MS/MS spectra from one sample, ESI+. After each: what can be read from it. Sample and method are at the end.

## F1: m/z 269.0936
strong (>30%): 146.021 154.064 [C11H8N+] 166.065 [C12H8N+] 181.078 193.075 [C13H9N2+ (C2H4O3 lost)]
medium (5-30%): 55.054 [C4H7+] 65.041 128.063 169.076 [C11H9N2+] 237.065 [C14H9N2O2+ (CH4O lost)]
Result: Ion C15H13N2O3+, likely [M+H]+ of C15H12N2O3; structure open. Class: Isoquinolines and derivatives. (p = 0.94). Retention 228 s.
Possible structures for C15H12N2O3 [M+H]+ (probability): COC(=O)c1[nH]c(=O)c2ccccc2c1-c1ccc[nH]1 0.31; methyl 4-oxo-2-(1H-pyrrol-2-yl)-1H-quinoline-3-carboxylate, COC(=O)c1c(-c2ccc[nH]2)[nH]c2ccccc2c1=O 0.07; something else 0.62

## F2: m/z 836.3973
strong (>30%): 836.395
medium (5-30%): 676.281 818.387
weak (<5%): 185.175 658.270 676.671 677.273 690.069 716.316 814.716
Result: No confident match or formula. Retention 230 s.

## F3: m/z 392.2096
strong (>30%): 195.087 [C8H11N4O2+] 324.146 [C17H18N5O2+ (C5H8 lost)]
medium (5-30%): 198.128 [C14H16N+] 336.145 [C18H18N5O2+ (C4H8 lost)] 392.208 [C22H26N5O2+ precursor]
weak (<5%): 69.069 [C5H9+] 110.070 [C5H8N3+ histidine immonium] 167.092 [C7H11N4O+]
Result: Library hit: Roquefortine D; C22H25N5O2; [M+H]+; C=CC(C)(C)C12CC3C(=O)NC(Cc4cnc[nH]4)C(=O)N3C1Nc1ccccc12. (Indoles and derivatives). Retention 241 s.

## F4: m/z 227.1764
strong (>30%): 41.038 [C3H5+] 43.053 [C3H7+] 44.049 [C2H6N+] 69.069 [C5H9+] 86.096 [C5H12N+] 98.095 [C6H12N+]
medium (5-30%): 55.053 [C4H7+] 72.043 [C3H6NO+] 120.953 140.049
Result: Ion C12H23N2O2+, likely [M+H]+ of C12H22N2O2; structure open. Class: Carboxylic acids and derivatives. (p = 0.95). Retention 234 s.
Possible structures for C12H22N2O2 [M+H]+ (probability): Cyclo(L-leucyl-leucyl), CC(C)CC1NC(=O)C(CC(C)C)NC1=O 0.15; Cyclo-(Leu-Ile), CCC(C)C1N=C(O)C(CC(C)C)N=C1O 0.10; something else 0.75

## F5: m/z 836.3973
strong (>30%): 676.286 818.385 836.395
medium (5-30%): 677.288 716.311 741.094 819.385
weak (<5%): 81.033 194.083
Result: No annotation. Retention 248 s.

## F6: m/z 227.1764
strong (>30%): 86.096 [C5H12N+] 154.159 [C10H20N+ (C2H3NO2 lost)]
medium (5-30%): 69.069 [C5H9+] 72.044 [C3H6NO+] 96.081 [C6H10N+] 98.096 [C6H12N+] 114.090 [C6H12NO+] 169.107 182.154 [C11H20NO+ (CH3NO lost)] 199.180 [C11H23N2O+ (CO lost)]
Result: The ion is C12H23N2O2+. Class: Carboxylic acids and derivatives. (p = 1.00). Retention 234 s.

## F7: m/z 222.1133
strong (>30%): 41.038 [C3H5+] 43.017 [C2H3O+] 55.053 [C4H7+] 57.935 65.038 [C5H5+] 67.041 80.049 [C5H6N+] 82.064 [C5H8N+] 91.053 [C7H7+] 94.065 [C6H8N+]
Result: Ion C12H16NO3+, likely [M+H]+ of C12H15NO3; structure open. (p = 0.92). Retention 248 s.
Possible structures for C12H15NO3 [M+H]+ (probability): CCC(C)C1C(=O)OCc2ccc(C=O)n21 0.24; CC(C)CC1C(=O)OCc2ccc(C=O)n21 0.19; 6-methyl-2-oxo-1-(oxolan-2-ylmethyl)pyridine-3-carbaldehyde, Cc1ccc(C=O)c(=O)n1CC1CCCO1 0.04; 4-methyl-5-(oxane-4-carbonyl)-1H-pyrrole-3-carbaldehyde, Cc1c(C=O)c[nH]c1C(=O)C1CCOCC1 0.03; something else 0.50

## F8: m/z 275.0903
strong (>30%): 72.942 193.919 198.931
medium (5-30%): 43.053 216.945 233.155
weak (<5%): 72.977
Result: No annotation. Retention 229 s.

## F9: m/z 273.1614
strong (>30%): 41.038 [C3H5+] 69.069 [C5H9+] 118.064 [C8H8N+]
medium (5-30%): 91.053 [C7H7+] 130.065 [C9H8N+] 132.080 [C9H10N+] 142.064 [C10H8N+] 143.072 [C10H9N+•] 144.082 [C10H10N+] 146.059 [C9H8NO+]
Result: The ion is C16H21N2O2+. (p = 0.91). Retention 256 s.
Possible structures for C16H20N2O2 [M+H]+ (probability): 2-amino-3-[1-(3-methylbut-2-enyl)indol-3-yl]propanoic acid, CC(C)=CCn1cc(CC(N)C(=O)O)c2ccccc21 0.04; R-n-dmat, C=CC(C)(C)n1cc(CC(N)C(=O)O)c2ccccc21 0.04; CC(C)=CCc1cccc2[nH]cc(CC(N)C(=O)O)c12 0.04; something else 0.88

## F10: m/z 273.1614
strong (>30%): 69.069 [C5H9+] 146.059 [C9H8NO+] 188.070 [C11H10NO2+ (C5H11N lost)] 256.133 [C16H18NO2+ (NH3 lost)]
medium (5-30%): 41.038 [C3H5+] 130.065 [C9H8N+] 143.073 200.144 [C14H18N+ (C2H3NO2 lost)] 214.123 [C14H16NO+ (C2H5NO lost)] 217.098
Result: Ion C16H21N2O2+, likely [M+H]+ of C16H20N2O2; structure open. Class: Indoles and derivatives. (p = 0.90). Retention 256 s.
Possible structures for C16H20N2O2 [M+H]+ (probability): 2-amino-3-[1-(3-methylbut-2-enyl)indol-3-yl]propanoic acid, CC(C)=CCn1cc(CC(N)C(=O)O)c2ccccc21 0.05; CC(C)=CCc1cccc2[nH]cc(CC(N)C(=O)O)c12 0.04; 7-(3-methylbut-2-enyl)-tryptophan, CC(C)=CCc1cccc2c(CC(N)C(=O)O)c[nH]c12 0.03; R-n-dmat, C=CC(C)(C)n1cc(CC(N)C(=O)O)c2ccccc21 0.03; something else 0.85

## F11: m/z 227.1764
strong (>30%): 43.053 [C3H7+] 44.049 [C2H6N+] 69.069 [C5H9+] 72.044 [C3H6NO+] 86.096 [C5H12N+]
medium (5-30%): 41.037 43.017 [C2H3O+] 70.029 [C3H4NO+] 79.054 [C6H7+] 107.048 [C7H7O+]
Result: Ion C12H23N2O2+, likely [M+H]+ of C12H22N2O2; structure open. Class: Carboxylic acids and derivatives. (p = 0.94). Retention 239 s.
Possible structures for C12H22N2O2 [M+H]+ (probability): Cyclo(L-leucyl-leucyl), CC(C)CC1NC(=O)C(CC(C)C)NC1=O 0.15; Cyclo-(Leu-Ile), CCC(C)C1N=C(O)C(CC(C)C)N=C1O 0.10; something else 0.75

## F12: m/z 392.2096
strong (>30%): 110.071 [C5H8N3+ histidine immonium] 122.070 [C6H8N3+] 130.065 [C9H8N+] 159.091 [C10H11N2+] 195.088 [C8H11N4O2+] 198.128 [C14H16N+]
medium (5-30%): 69.069 [C5H9+] 150.066 [C7H8N3O+] 167.093 [C7H11N4O+] 170.061 [C11H8NO+]
Result: Roquefortine D, C22H25N5O2, [M+H]+, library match (level 2). SMILES C=CC(C)(C)C12CC3C(=O)NC(Cc4cnc[nH]4)C(=O)N3C1Nc1ccccc12. Compound class: Organoheterocyclic compounds > Indoles and derivatives. Retention 240 s.

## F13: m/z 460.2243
strong (>30%): 105.069 [C8H9+] 149.059 [C9H9O2+] 192.064 [C10H10NO3+]
medium (5-30%): 106.064 [C7H8N+] 107.048 131.047 [C7H5N3+•] 148.076 190.088 278.116 [C18H16NO2+] 321.121 [C19H17N2O3+]
Result: Ion C27H30N3O4+, likely [M+H]+ of C27H29N3O4; structure open. Class: Carboxylic acids and derivatives. (p = 0.92). Retention 245 s.
Possible structures for C27H29N3O4 [M+H]+ (probability): NC(CC(=O)NC(CC(=O)NC(CC(=O)O)c1ccccc1)c1ccccc1)c1ccccc1 (in silico) 0.18; something else 0.82

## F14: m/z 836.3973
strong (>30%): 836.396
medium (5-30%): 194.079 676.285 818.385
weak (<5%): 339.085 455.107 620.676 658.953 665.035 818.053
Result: Not annotated. Retention 245 s.

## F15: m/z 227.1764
strong (>30%): 86.096 [C5H12N+] 227.175 [C12H23N2O2+ precursor]
medium (5-30%): 154.159 [C10H20N+ (C2H3NO2 lost)] 167.958 171.113 [C8H15N2O2+ (C4H8 lost)] 182.154 [C11H20NO+ (CH3NO lost)] 199.181
weak (<5%): 85.013 121.101 [C9H13+] 209.871
Result: Ion C12H23N2O2+, likely [M+H]+ of C12H22N2O2; structure open. Class: Carboxylic acids and derivatives. (p = 0.94). Retention 237 s.
Possible structures for C12H22N2O2 [M+H]+ (probability): Cyclo(L-leucyl-leucyl), CC(C)CC1NC(=O)C(CC(C)C)NC1=O 0.51; Cyclo-(Leu-Ile), CCC(C)C1N=C(O)C(CC(C)C)N=C1O 0.04; something else 0.45

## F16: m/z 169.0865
strong (>30%): 41.038 [C3H5+] 43.017 [C2H3O+] 53.038 [C4H5+] 55.054 [C4H7+] 59.047 67.053 [C5H7+] 80.062 83.012 [C4H3O2+ (C5H10O lost)] 91.055 [C7H7+ (C2H6O3 lost)]
medium (5-30%): 79.054 [C6H7+ (C3H6O3 lost)]
Result: Ion C9H13O3+, likely [M+H]+ of C9H12O3; structure open. (p = 0.96). Retention 223 s.

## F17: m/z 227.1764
strong (>30%): 86.096 [C5H12N+] 227.176 [C12H23N2O2+ precursor]
medium (5-30%): 135.117 [C10H15+ (C2H8N2O2 lost)] 182.154 [C11H20NO+ (CH3NO lost)] 208.985
Result: Ion C12H23N2O2+, likely [M+H]+ of C12H22N2O2; structure open. Class: Carboxylic acids and derivatives. (p = 0.93). Retention 242 s.
Possible structures for C12H22N2O2 [M+H]+ (probability): Cyclo(L-leucyl-leucyl), CC(C)CC1NC(=O)C(CC(C)C)NC1=O 0.33; Cyclo-(Leu-Ile), CCC(C)C1N=C(O)C(CC(C)C)N=C1O 0.10; cyclo(L-isoleucyl-isoleucyl), CCC(C)C1NC(=O)C(C(C)CC)NC1=O 0.06; something else 0.51

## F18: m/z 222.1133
strong (>30%): 110.060 [C6H8NO+] 138.055 [C7H8NO2+ (C5H8O lost)] 148.112 [C10H14N+ (C2H2O3 lost)] 194.117 [C11H16NO2+ (CO lost)]
medium (5-30%): 82.065 [C5H8N+] 92.048 [C6H6N+] 113.059 [C6H9O2+] 133.911 166.123 [C10H16NO+ (C2O2 lost)] 192.944
Result: Ion C12H16NO3+, likely [M+H]+ of C12H15NO3; structure open. (p = 0.78). Retention 248 s.
Possible structures for C12H15NO3 [M+H]+ (probability): CCC(C)C1C(=O)OCc2ccc(C=O)n21 0.42; Cc1ccc(C=O)n1C1C(=O)OC(C)C1C (in silico) 0.03; something else 0.55

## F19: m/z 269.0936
strong (>30%): 154.065 [C11H8N+] 181.076 [C12H9N2+ (C3H4O3 lost)]
medium (5-30%): 114.032 127.053 [C10H7+] 139.053 [C11H7+] 182.061 [C12H8NO+ (C3H5NO2 lost)] 192.068 193.075 [C13H9N2+ (C2H4O3 lost)] 209.072 [C13H9N2O+ (C2H4O2 lost)] 237.066 [C14H9N2O2+ (CH4O lost)]
Result: Ion C15H13N2O3+, likely [M+H]+ of C15H12N2O3; structure open. Class: Isoquinolines and derivatives. (p = 0.98). Retention 223 s.
Possible structures for C15H12N2O3 [M+H]+ (probability): COC(=O)c1[nH]c(=O)c2ccccc2c1-c1ccc[nH]1 0.33; methyl 4-oxo-2-(1H-pyrrol-2-yl)-1H-quinoline-3-carboxylate, COC(=O)c1c(-c2ccc[nH]2)[nH]c2ccccc2c1=O 0.07; something else 0.60

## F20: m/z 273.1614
strong (>30%): 69.069 [C5H9+] 146.060 [C9H8NO+] 256.134 [C16H18NO2+ (NH3 lost)]
medium (5-30%): 41.038 [C3H5+] 130.064 [C9H8N+] 143.072 [C10H9N+•] 144.081 [C10H10N+] 188.070 [C11H10NO2+ (C5H11N lost)] 200.070 [C12H10NO2+ (C4H11N lost)] 214.123 [C14H16NO+ (C2H5NO lost)]
Result: Ion C16H21N2O2+, likely [M+H]+ of C16H20N2O2; structure open. Class: Indoles and derivatives. (p = 0.90). Retention 254 s.
Possible structures for C16H20N2O2 [M+H]+ (probability): 2-amino-3-[1-(3-methylbut-2-enyl)indol-3-yl]propanoic acid, CC(C)=CCn1cc(CC(N)C(=O)O)c2ccccc21 0.05; CC(C)=CCc1cccc2[nH]cc(CC(N)C(=O)O)c12 0.04; 7-(3-methylbut-2-enyl)-tryptophan, CC(C)=CCc1cccc2c(CC(N)C(=O)O)c[nH]c12 0.03; R-n-dmat, C=CC(C)(C)n1cc(CC(N)C(=O)O)c2ccccc21 0.03; something else 0.85

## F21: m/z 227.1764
strong (>30%): 86.096 [C5H12N+] 227.176 [C12H23N2O2+ precursor]
medium (5-30%): 182.154 [C11H20NO+ (CH3NO lost)] 199.179 [C11H23N2O+ (CO lost)]
weak (<5%): 114.090 154.158 [C10H20N+ (C2H3NO2 lost)]
Result: Ion C12H23N2O2+, likely [M+H]+ of C12H22N2O2; structure open. Class: Carboxylic acids and derivatives. (p = 0.96). Retention 239 s.
Possible structures for C12H22N2O2 [M+H]+ (probability): Cyclo(L-leucyl-leucyl), CC(C)CC1NC(=O)C(CC(C)C)NC1=O 0.51; Cyclo-(Leu-Ile), CCC(C)C1N=C(O)C(CC(C)C)N=C1O 0.04; something else 0.45

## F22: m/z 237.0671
strong (>30%): 77.039 [C6H5+] 127.054 [C10H7+] 132.904 154.065 [C11H8N+ (C3HNO2 lost)] 164.050 181.076 [C12H9N2+ (C2O2 lost)]
medium (5-30%): 78.034 [C5H4N+] 128.048 [C9H6N+] 169.076 237.066 [C14H9N2O2+ precursor]
Result: The ion is C14H9N2O2+. (p = 1.00). Retention 225 s.

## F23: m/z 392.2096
strong (>30%): 69.069 [C5H9+] 110.071 [C5H8N3+] 122.070 [C6H8N3+] 130.065 [C9H8N+] 159.091 [C10H11N2+] 167.092 [C7H11N4O+] 195.087 [C8H11N4O2+] 198.129
medium (5-30%): 95.060 [C5H7N2+] 170.059 [C11H8NO+]
Result: Formula C22H25N5O2, ion [M+H]+. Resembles Roquefortine D (C=CC(C)(C)C12CC3C(=O)NC(Cc4cnc[nH]4)C(=O)N3C1Nc1ccccc12) but not peak for peak; possibly an isomer. Compound class: Indoles and derivatives. Retention 246 s.

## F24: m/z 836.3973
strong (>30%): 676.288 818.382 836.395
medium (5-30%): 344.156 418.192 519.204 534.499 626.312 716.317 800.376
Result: Unassigned. Retention 245 s.

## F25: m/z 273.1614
strong (>30%): 256.133 [C16H18NO2+ (NH3 lost)]
medium (5-30%): 69.069 [C5H9+] 130.065 [C9H8N+] 188.070 [C11H10NO2+ (C5H11N lost)] 214.124 [C14H16NO+ (C2H5NO lost)] 217.097
weak (<5%): 146.060 [C9H8NO+] 173.107 200.144 205.098
Result: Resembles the [M+H]+ spectrum of Tryptophan butyl ester (CCCCOC(=O)C(N)Cc1c[nH]c2ccccc12, m/z 261.1598); the precursor differs by +C. So [M+H]+ of C16H20N2O2. The scaffold is a hypothesis. Retention 254 s.

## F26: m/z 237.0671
strong (>30%): 154.065 [C11H8N+ (C3HNO2 lost)]
medium (5-30%): 77.039 [C6H5+] 90.033 [C6H4N+] 127.053 [C10H7+] 128.050 [C9H6N+] 164.049 181.076 [C12H9N2+ (C2O2 lost)] 182.060 [C12H8NO+ (C2HNO lost)] 191.061 [C13H7N2+ (CH2O2 lost)] 237.066 [C14H9N2O2+ precursor]
Result: The ion is C14H9N2O2+. (p = 1.00). Retention 224 s.

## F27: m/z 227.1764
strong (>30%): 86.096 [C5H12N+] 114.090 [C6H12NO+]
medium (5-30%): 41.038 [C3H5+] 44.050 [C2H6N+] 72.044 [C3H6NO+] 98.096 [C6H12N+] 154.159 [C10H20N+ (C2H3NO2 lost)] 167.060 199.182 210.003
Result: The ion is C12H23N2O2+. Class: Carboxylic acids and derivatives. (p = 1.00). Retention 237 s.

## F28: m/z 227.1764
strong (>30%): 86.096 [C5H12N+] 199.181 [C11H23N2O+ (CO lost)] 227.175 [C12H23N2O2+ precursor]
medium (5-30%): 69.069 [C5H9+] 87.097 154.158 [C10H20N+ (C2H3NO2 lost)] 173.987 182.154 [C11H20NO+ (CH3NO lost)]
weak (<5%): 196.121 209.152
Result: The ion is C12H23N2O2+. Class: Carboxylic acids and derivatives. (p = 1.00). Retention 233 s.

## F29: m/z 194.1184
strong (>30%): 41.038 [C3H5+] 60.985 77.038 [C6H5+] 82.064 [C5H8N+] 94.065 [C6H8N+] 104.956 115.052 134.098
medium (5-30%): 65.039 [C5H5+] 81.032 [C5H5O+]
Result: Ion C11H16NO2+, likely [M+H]+ of C11H15NO2; structure open. (p = 0.99). Retention 248 s.
Possible structures for C11H15NO2 [M+H]+ (probability): 4-(Butylamino)benzoic acid, CCCCNc1ccc(C(=O)O)cc1 0.24; something else 0.76

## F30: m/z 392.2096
strong (>30%): 69.069 [C5H9+] 110.071 [C5H8N3+ histidine immonium] 122.071 [C6H8N3+] 130.065 [C9H8N+] 167.092 [C7H11N4O+] 195.087 [C8H11N4O2+] 198.127 [C14H16N+]
medium (5-30%): 159.091 [C10H11N2+] 170.060 [C11H8NO+] 224.118 [C14H14N3+]
Result: Neutral formula C22H25N5O2 ([M+H]+); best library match Roquefortine D, SMILES C=CC(C)(C)C12CC3C(=O)NC(Cc4cnc[nH]4)C(=O)N3C1Nc1ccccc12. Compound class: Organoheterocyclic compounds > Indoles and derivatives. Retention 244 s.

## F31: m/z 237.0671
strong (>30%): 42.033 77.038 [C6H5+] 78.037 103.052 112.021 127.054 [C10H7+] 154.064 [C11H8N+ (C3HNO2 lost)] 170.024 181.075 [C12H9N2+ (C2O2 lost)] 182.057
Result: Ion formula probably C14H9N2O2+. (p = 0.83). Retention 231 s.

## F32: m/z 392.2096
strong (>30%): 195.087 [C8H11N4O2+] 324.146 [C17H18N5O2+ (C5H8 lost)]
medium (5-30%): 198.128 [C14H16N+] 336.146 [C18H18N5O2+ (C4H8 lost)] 392.209 [C22H26N5O2+ precursor]
weak (<5%): 69.069 [C5H9+] 130.065 [C9H8N+] 167.094 224.119 296.151
Result: Putatively Roquefortine D (C22H25N5O2, [M+H]+): [nH]1cncc1CC1NC(=O)C2CC3(C(C)(C)C=C)c4ccccc4NC3N2C1=O. Class: Organoheterocyclic compounds > Indoles and derivatives. Retention 240 s.

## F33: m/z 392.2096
strong (>30%): 195.087 [C8H11N4O2+] 324.145 [C17H18N5O2+ (C5H8 lost)]
medium (5-30%): 110.072 130.064 [C9H8N+] 198.126 [C14H16N+] 224.117 [C14H14N3+] 296.150 [C16H18N5O+ (C6H8O lost)] 336.146 [C18H18N5O2+ (C4H8 lost)] 392.209 [C22H26N5O2+ precursor]
weak (<5%): 186.221
Result: Neutral formula C22H25N5O2 ([M+H]+); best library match Roquefortine D, SMILES C=CC(C)(C)C12CC3C(=O)NC(Cc4cnc[nH]4)C(=O)N3C1Nc1ccccc12. Belongs to Indoles and derivatives. Retention 246 s.

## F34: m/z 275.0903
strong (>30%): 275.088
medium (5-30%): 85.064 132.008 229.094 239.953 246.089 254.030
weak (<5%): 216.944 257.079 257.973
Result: Unassigned. Retention 229 s.

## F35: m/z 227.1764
strong (>30%): 41.038 [C3H5+] 43.053 [C3H7+] 44.049 [C2H6N+] 72.044 [C3H6NO+] 86.096 [C5H12N+]
medium (5-30%): 58.029 [C2H4NO+] 69.069 [C5H9+] 84.081 [C5H10N+] 113.036 182.061
Result: Ion C12H23N2O2+, likely [M+H]+ of C12H22N2O2; structure open. Class: Carboxylic acids and derivatives. (p = 0.98). Retention 233 s.
Possible structures for C12H22N2O2 [M+H]+ (probability): Cyclo(L-leucyl-leucyl), CC(C)CC1NC(=O)C(CC(C)C)NC1=O 0.15; Cyclo-(Leu-Ile), CCC(C)C1N=C(O)C(CC(C)C)N=C1O 0.10; something else 0.75

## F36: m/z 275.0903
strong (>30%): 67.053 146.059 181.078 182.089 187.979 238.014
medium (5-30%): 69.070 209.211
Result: No annotation. Retention 226 s.

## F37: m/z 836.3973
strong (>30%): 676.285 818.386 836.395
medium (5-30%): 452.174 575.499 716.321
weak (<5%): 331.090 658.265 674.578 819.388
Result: Unassigned. Retention 230 s.

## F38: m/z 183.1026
strong (>30%): 67.053 [C5H7+] 93.069 [C7H9+ (C3H6O3 lost)] 95.086 [C7H11+ (C3H4O3 lost)] 97.968 119.085 [C9H11+ (CH2O2 + H2O lost)] 137.096 [C9H13O+ (CH2O2 lost)] 141.959
medium (5-30%): 69.033 [C4H5O+] 109.101 [C8H13+ (C2H2O3 lost)] 141.935
Result: Ion C10H15O3+, likely [M+H]+ of C10H14O3; structure open. (p = 0.95). Retention 241 s.

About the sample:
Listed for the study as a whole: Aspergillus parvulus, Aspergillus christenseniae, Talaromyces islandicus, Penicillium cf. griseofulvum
Instrument: 6545 Q-TOF LC/MS
Title: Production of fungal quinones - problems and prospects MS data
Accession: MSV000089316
